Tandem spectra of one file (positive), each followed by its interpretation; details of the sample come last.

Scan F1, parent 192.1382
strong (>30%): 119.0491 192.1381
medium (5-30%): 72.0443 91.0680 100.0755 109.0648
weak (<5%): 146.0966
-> Composition C12H18NO+; not identified further. RT 534 s.
Annotated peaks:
192.1381 = precursor
119.0491 = C8H7O+ loss of C4H11N
109.0648 = C7H9O+ loss of C5H9N
100.0755 = C5H10NO+ loss of C7H8
72.0443 = C3H6NO+

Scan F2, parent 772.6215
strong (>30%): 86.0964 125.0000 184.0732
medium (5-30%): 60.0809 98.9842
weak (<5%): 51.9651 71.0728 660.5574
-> ether phosphatidylcholine; PC O-36:2; C44H86NO7P; [M+H]+. Only the total of carbons and double bonds is known. RT 566 s.
Annotated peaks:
184.0732 = C5H15NO4P+
125.0000 = C2H6O4P+
98.9842 = H4O4P+
86.0964 = C5H12N+
60.0809 = C3H10N+

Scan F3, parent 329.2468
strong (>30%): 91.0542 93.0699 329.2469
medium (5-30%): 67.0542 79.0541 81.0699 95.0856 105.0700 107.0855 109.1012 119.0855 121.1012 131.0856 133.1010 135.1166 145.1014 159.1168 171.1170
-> Composition C22H33O2+; not identified further. RT 509 s.
Annotated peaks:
329.2469 = precursor
171.1170 = C13H15+
159.1168 = C12H15+
145.1014 = C11H13+
135.1166 = C10H15+
133.1010 = C10H13+
131.0856 = C10H11+
121.1012 = C9H13+
119.0855 = C9H11+
109.1012 = C8H13+
107.0855 = C8H11+
105.0700 = C8H9+
95.0856 = C7H11+
93.0699 = C7H9+
91.0542 = C7H7+
81.0699 = C6H9+
79.0541 = C6H7+
67.0542 = C5H7+

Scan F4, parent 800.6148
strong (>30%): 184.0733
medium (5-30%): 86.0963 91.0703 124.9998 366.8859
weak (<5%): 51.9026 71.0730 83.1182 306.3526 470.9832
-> Composition C45H87NO8P+; not identified further. RT 536 s.
Annotated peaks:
184.0733 = C5H15NO4P+
124.9998 = C2H6O4P+
86.0963 = C5H12N+

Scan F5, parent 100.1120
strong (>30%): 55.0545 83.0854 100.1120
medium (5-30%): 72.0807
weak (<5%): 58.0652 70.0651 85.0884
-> Composition C6H14N+; not identified further. Likely class: Organonitrogen compounds. May be an in-source fragment. RT 532 s.
Annotated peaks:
100.1120 = precursor
83.0854 = C6H11+ loss of NH3
72.0807 = C4H10N+ loss of C2H4
70.0651 = C4H8N+ loss of C2H6
55.0545 = C4H7+ loss of C2H7N

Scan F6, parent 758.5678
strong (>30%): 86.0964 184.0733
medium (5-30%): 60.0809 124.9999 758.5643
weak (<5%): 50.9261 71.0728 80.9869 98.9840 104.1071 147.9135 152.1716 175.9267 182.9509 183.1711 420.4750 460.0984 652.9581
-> Lipid: PC 34:2 (C42H80NO8P, [M+H]+). RT 539 s.
Annotated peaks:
758.5643 = precursor
184.0733 = C5H15NO4P+
124.9999 = C2H6O4P+
86.0964 = C5H12N+
60.0809 = C3H10N+

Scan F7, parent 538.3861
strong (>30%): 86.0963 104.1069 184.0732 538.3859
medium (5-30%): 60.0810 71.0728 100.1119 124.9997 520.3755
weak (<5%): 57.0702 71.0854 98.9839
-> lysophosphatidylcholine; LPC 19:0; C27H56NO7P; [M+H]+. RT 508 s.
Annotated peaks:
538.3859 = precursor
520.3755 = C27H55NO6P+ loss of H2O
184.0732 = C5H15NO4P+
124.9997 = C2H6O4P+
104.1069 = C5H14NO+
100.1119 = C6H14N+
86.0963 = C5H12N+
60.0810 = C3H10N+

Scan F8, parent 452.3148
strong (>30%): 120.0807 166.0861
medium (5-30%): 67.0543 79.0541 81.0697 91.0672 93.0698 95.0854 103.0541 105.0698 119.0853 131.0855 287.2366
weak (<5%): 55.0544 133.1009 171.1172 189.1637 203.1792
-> Likely formula C29H41NO3 ([M+H]+, ion C29H42NO3+). RT 515 s.
Annotated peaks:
287.2366 = C20H31O+
203.1792 = C15H23+
166.0861 = C9H12NO2+
133.1009 = C10H13+
131.0855 = C10H11+
119.0853 = C9H11+
105.0698 = C8H9+
103.0541 = C8H7+
95.0854 = C7H11+
93.0698 = C7H9+
81.0697 = C6H9+
79.0541 = C6H7+
67.0543 = C5H7+

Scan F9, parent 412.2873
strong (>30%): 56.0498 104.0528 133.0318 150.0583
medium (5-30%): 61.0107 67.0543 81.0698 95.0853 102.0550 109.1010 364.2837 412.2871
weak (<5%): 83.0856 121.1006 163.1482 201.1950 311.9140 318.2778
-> FA 18:2 amide of methionine, C23H41NO3S, [M+H]+ (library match). Double-bond position and branching are not determined. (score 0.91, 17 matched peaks). RT 505 s.
Annotated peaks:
412.2871 = precursor
364.2837 = C22H38NO3+ loss of CH4S
318.2778 = C21H36NO+ loss of C2H6O2S
163.1482 = C12H19+
150.0583 = C5H12NO2S+
133.0318 = C5H9O2S+
121.1006 = C9H13+
109.1010 = C8H13+
104.0528 = C4H10NS+
102.0550 = C4H8NO2+
95.0853 = C7H11+
83.0856 = C6H11+
81.0698 = C6H9+
67.0543 = C5H7+
61.0107 = C2H5S+
56.0498 = C3H6N+

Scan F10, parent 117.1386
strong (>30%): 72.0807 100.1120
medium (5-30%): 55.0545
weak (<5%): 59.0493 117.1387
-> Likely formula C6H16N2 ([M+H]+, ion C6H17N2+). Likely class: Organonitrogen compounds. RT 550 s.
Annotated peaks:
117.1387 = precursor
100.1120 = C6H14N+ loss of NH3
72.0807 = C4H10N+ loss of C2H7N
55.0545 = C4H7+ loss of C2H10N2

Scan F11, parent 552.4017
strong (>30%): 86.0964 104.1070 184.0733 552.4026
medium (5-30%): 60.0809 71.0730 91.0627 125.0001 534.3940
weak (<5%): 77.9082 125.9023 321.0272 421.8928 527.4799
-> lysophosphatidylcholine; LPC 20:0; C28H58NO7P; [M+H]+. The spectrum gives chain length, not branching or attachment site. RT 525 s.
Annotated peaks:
552.4026 = precursor
184.0733 = C5H15NO4P+
125.0001 = C2H6O4P+
104.1070 = C5H14NO+
86.0964 = C5H12N+
60.0809 = C3H10N+

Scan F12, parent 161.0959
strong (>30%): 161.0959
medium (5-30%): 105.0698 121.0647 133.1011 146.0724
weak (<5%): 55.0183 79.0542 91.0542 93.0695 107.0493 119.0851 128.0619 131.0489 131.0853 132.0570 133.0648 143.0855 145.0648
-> Composition C11H13O+; not identified further. RT 527 s.
Annotated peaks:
161.0959 = precursor
146.0724 = C10H10O+•
145.0648 = C10H9O+ loss of CH4
143.0855 = C11H11+ loss of H2O
133.1011 = C10H13+ loss of CO
133.0648 = C9H9O+ loss of C2H4
131.0853 = C10H11+ loss of CH2O
131.0489 = C9H7O+ loss of C2H6
121.0647 = C8H9O+ loss of C3H4
119.0851 = C9H11+ loss of C2H2O
107.0493 = C7H7O+ loss of C4H6
105.0698 = C8H9+ loss of C3H4O
93.0695 = C7H9+ loss of C4H4O
91.0542 = C7H7+ loss of C4H6O

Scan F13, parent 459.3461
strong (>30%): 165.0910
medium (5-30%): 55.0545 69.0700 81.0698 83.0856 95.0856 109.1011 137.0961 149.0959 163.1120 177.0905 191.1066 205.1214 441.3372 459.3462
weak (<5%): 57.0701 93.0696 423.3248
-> Composition C29H47O4+; not identified further. Likely class: Prenol lipids. RT 511 s.
Annotated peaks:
459.3462 = precursor
441.3372 = C29H45O3+ loss of H2O
423.3248 = C29H43O2+ loss of 2 H2O
205.1214 = C13H17O2+
191.1066 = C12H15O2+
177.0905 = C11H13O2+
165.0910 = C10H13O2+
163.1120 = C11H15O+
149.0959 = C10H13O+
137.0961 = C9H13O+
109.1011 = C8H13+
95.0856 = C7H11+
93.0696 = C7H9+
83.0856 = C6H11+
81.0698 = C6H9+
69.0700 = C5H9+
55.0545 = C4H7+

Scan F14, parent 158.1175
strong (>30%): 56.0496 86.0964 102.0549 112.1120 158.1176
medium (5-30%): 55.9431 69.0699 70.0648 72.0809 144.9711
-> Likely formula C8H15NO2 ([M+H]+, ion C8H16NO2+). RT 548 s.
Candidates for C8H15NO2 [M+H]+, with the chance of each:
13% 2-(ethenylamino)-4-methylpentanoic acid, C=CNC(CC(C)C)C(=O)O
4% 2-methyl-4-(2-methylpropyl)-1,3-oxazolidin-5-one, CC(C)CC1NC(C)OC1=O
83% not listed
Annotated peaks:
158.1176 = precursor
112.1120 = C7H14N+ loss of CH2O2
102.0549 = C4H8NO2+ loss of C4H8
86.0964 = C5H12N+ loss of C3H4O2
72.0809 = C4H10N+ loss of C4H6O2
70.0648 = C4H8N+ loss of C4H8O2
69.0699 = C5H9+ loss of C3H7NO2
56.0496 = C3H6N+

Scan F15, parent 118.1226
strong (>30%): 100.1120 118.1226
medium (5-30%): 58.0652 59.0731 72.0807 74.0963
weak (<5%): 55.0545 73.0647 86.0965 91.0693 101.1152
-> Likely formula C6H15NO ([M+H]+, ion C6H16NO+). RT 535 s.
Candidates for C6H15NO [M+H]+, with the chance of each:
38% N,N-Diethylethanolamine, CCN(CC)CCO
7% 3-(ethylamino)butan-2-ol, CCNC(C)C(C)O
55% not listed
Annotated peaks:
118.1226 = precursor
100.1120 = C6H14N+ loss of H2O
74.0963 = C4H12N+ loss of C2H4O
73.0647 = C4H9O+ loss of C2H7N
72.0807 = C4H10N+ loss of C2H6O
58.0652 = C3H8N+ loss of C3H8O
55.0545 = C4H7+ loss of C2H9NO

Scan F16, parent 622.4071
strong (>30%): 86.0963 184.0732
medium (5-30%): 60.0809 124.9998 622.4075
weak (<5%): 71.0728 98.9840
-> Likely formula C31H61NO9P ([M]+, ion C31H61NO9P+). RT 507 s.
Annotated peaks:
622.4075 = precursor
184.0732 = C5H15NO4P+
124.9998 = C2H6O4P+
86.0963 = C5H12N+
60.0809 = C3H10N+

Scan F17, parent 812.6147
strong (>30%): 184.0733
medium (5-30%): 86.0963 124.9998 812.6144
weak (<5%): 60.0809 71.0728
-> Level 3: PC 38:3 | C46H86NO8P | [M+H]+. Only the total of carbons and double bonds is known. RT 550 s.
Annotated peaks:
812.6144 = precursor
184.0733 = C5H15NO4P+
124.9998 = C2H6O4P+
86.0963 = C5H12N+
60.0809 = C3H10N+

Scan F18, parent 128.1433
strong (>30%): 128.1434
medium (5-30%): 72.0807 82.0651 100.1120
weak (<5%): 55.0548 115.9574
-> Composition C8H18N+; not identified further. RT 544 s.
Annotated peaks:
128.1434 = precursor
100.1120 = C6H14N+ loss of C2H4
72.0807 = C4H10N+ loss of C4H8
55.0548 = C4H7+ loss of C4H11N

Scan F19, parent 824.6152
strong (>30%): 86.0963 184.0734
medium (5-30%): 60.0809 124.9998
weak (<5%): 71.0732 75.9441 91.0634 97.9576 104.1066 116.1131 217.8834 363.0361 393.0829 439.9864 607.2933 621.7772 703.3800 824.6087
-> Composition C47H87NO8P+; not identified further. Likely class: Glycerophospholipids. RT 540 s.
Annotated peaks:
824.6087 = precursor
184.0734 = C5H15NO4P+
124.9998 = C2H6O4P+
104.1066 = C5H14NO+
86.0963 = C5H12N+
60.0809 = C3H10N+

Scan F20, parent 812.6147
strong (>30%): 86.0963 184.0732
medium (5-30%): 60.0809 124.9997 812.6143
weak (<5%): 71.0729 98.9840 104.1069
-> [M+H]+ of PC 38:3, C46H86NO8P (rule-based lipid annotation). RT 518 s.
Annotated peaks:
812.6143 = precursor
184.0732 = C5H15NO4P+
124.9997 = C2H6O4P+
86.0963 = C5H12N+
60.0809 = C3H10N+

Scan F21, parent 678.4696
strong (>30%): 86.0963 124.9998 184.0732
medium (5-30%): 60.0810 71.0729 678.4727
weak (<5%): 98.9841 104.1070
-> Composition C35H69NO9P+; not identified further. RT 530 s.
Annotated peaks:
678.4727 = precursor
184.0732 = C5H15NO4P+
124.9998 = C2H6O4P+
86.0963 = C5H12N+
60.0810 = C3H10N+

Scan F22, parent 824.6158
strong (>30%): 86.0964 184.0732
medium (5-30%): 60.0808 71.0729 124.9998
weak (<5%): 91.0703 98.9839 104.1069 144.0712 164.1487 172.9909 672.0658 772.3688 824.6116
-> Composition C47H87NO8P+; not identified further. Likely class: Glycerophospholipids. RT 509 s.
Annotated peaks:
824.6116 = precursor
184.0732 = C5H15NO4P+
124.9998 = C2H6O4P+
98.9839 = H4O4P+
86.0964 = C5H12N+
60.0808 = C3H10N+

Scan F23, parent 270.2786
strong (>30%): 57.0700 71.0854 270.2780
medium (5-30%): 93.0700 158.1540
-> Likely formula C17H35NO ([M+H]+, ion C17H36NO+). RT 518 s.
Candidates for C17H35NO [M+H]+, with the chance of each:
28% N,N-bis(2-ethylhexyl)formamide, CCCCC(CC)CN(C=O)CC(CC)CCCC
6% N,N-dioctylformamide, CCCCCCCCN(C=O)CCCCCCCC
4% N-octylnonanamide, CCCCCCCCNC(=O)CCCCCCCC
62% not listed
Annotated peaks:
270.2780 = precursor
158.1540 = C9H20NO+
93.0700 = C7H9+
71.0854 = C5H11+
57.0700 = C4H9+

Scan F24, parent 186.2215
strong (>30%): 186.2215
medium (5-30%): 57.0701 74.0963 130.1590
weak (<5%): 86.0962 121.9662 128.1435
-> Tributylamine, C12H27N, [M+H]+, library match (level 2). SMILES N(CCCC)(CCCC)CCCC A positional isomer or stereoisomer could give the same spectrum. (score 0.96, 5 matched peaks). RT 533 s.
Annotated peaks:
186.2215 = precursor
130.1590 = C8H20N+ loss of C4H8
128.1435 = C8H18N+ loss of C4H10
86.0962 = C5H12N+
74.0963 = C4H12N+
57.0701 = C4H9+

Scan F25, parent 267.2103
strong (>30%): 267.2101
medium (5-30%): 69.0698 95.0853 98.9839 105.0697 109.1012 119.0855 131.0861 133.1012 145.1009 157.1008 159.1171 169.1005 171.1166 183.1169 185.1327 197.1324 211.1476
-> Composition C20H27+; not identified further. RT 527 s.
Annotated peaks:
267.2101 = precursor
211.1476 = C16H19+ loss of C4H8
197.1324 = C15H17+ loss of C5H10
185.1327 = C14H17+ loss of C6H10
183.1169 = C14H15+ loss of C6H12
171.1166 = C13H15+ loss of C7H12
169.1005 = C13H13+ loss of C7H14
159.1171 = C12H15+
157.1008 = C12H13+
145.1009 = C11H13+
133.1012 = C10H13+
131.0861 = C10H11+
119.0855 = C9H11+
109.1012 = C8H13+
105.0697 = C8H9+
95.0853 = C7H11+
69.0698 = C5H9+

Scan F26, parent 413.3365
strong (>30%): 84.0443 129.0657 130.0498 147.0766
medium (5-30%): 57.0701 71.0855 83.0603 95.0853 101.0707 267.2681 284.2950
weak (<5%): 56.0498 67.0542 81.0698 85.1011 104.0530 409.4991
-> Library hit: CCCCCCCCCCCCCCCCCC(=O)NC(CCC(N)=O)C(=O)O; C23H44N2O4; [M+H]+. The spectrum does not place double bonds or branches. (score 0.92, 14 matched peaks). RT 508 s.
Annotated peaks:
284.2950 = C18H38NO+
147.0766 = C5H11N2O3+
130.0498 = C5H8NO3+
129.0657 = C5H9N2O2+
101.0707 = C4H9N2O+
95.0853 = C7H11+
85.1011 = C6H13+
84.0443 = C4H6NO+
83.0603 = C4H7N2+
81.0698 = C6H9+
71.0855 = C5H11+
67.0542 = C5H7+
57.0701 = C4H9+
56.0498 = C3H6N+

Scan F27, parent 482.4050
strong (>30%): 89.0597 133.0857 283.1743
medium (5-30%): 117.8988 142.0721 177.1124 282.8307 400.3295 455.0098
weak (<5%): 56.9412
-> Likely formula C25H52O7 ([M+NH4]+, ion C25H56NO7+). RT 508 s.
Candidates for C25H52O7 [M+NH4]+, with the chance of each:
28% CCCCCCCCCCCCCOCCOCCOCCOCCOCCOCCO
6% CCCCCCCCCCCC(C)OCCOCCOCCOCCOCCOCCO (in silico)
66% not listed
Annotated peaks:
283.1743 = C12H27O7+

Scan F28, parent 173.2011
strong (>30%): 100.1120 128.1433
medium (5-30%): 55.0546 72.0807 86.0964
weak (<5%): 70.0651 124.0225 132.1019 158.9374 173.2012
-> Likely formula C10H24N2 ([M+H]+, ion C10H25N2+). RT 532 s.
Candidates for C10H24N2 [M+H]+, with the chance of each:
13% 1-N,1-N,3-N-triethylbutane-1,3-diamine, CCNC(C)CCN(CC)CC
87% not listed
Annotated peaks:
173.2012 = precursor
128.1433 = C8H18N+ loss of C2H7N
100.1120 = C6H14N+ loss of C4H11N
86.0964 = C5H12N+ loss of C5H13N
72.0807 = C4H10N+
55.0546 = C4H7+

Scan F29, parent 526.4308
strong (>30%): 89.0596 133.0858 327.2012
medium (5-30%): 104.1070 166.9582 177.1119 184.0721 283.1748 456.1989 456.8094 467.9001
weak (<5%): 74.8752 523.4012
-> Likely formula C27H56O8 ([M+NH4]+, ion C27H60NO8+). RT 508 s.
Candidates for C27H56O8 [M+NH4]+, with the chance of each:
19% CCCCCCCCCCCCCOCCOCCOCCOCCOCCOCCOCCO
10% CCCCCCCCCCCC(C)OCCOCCOCCOCCOCCOCCOCCO (in silico)
71% not listed
Annotated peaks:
327.2012 = C14H31O8+
283.1748 = C12H27O7+

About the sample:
Sample origin: Mus musculus
MS platform: Q Exactive
Extract: 70% methanol
Material: liver
Data set: BAAT knockout mouse metabolome
Keywords: Mouse, bile acid, BAAT
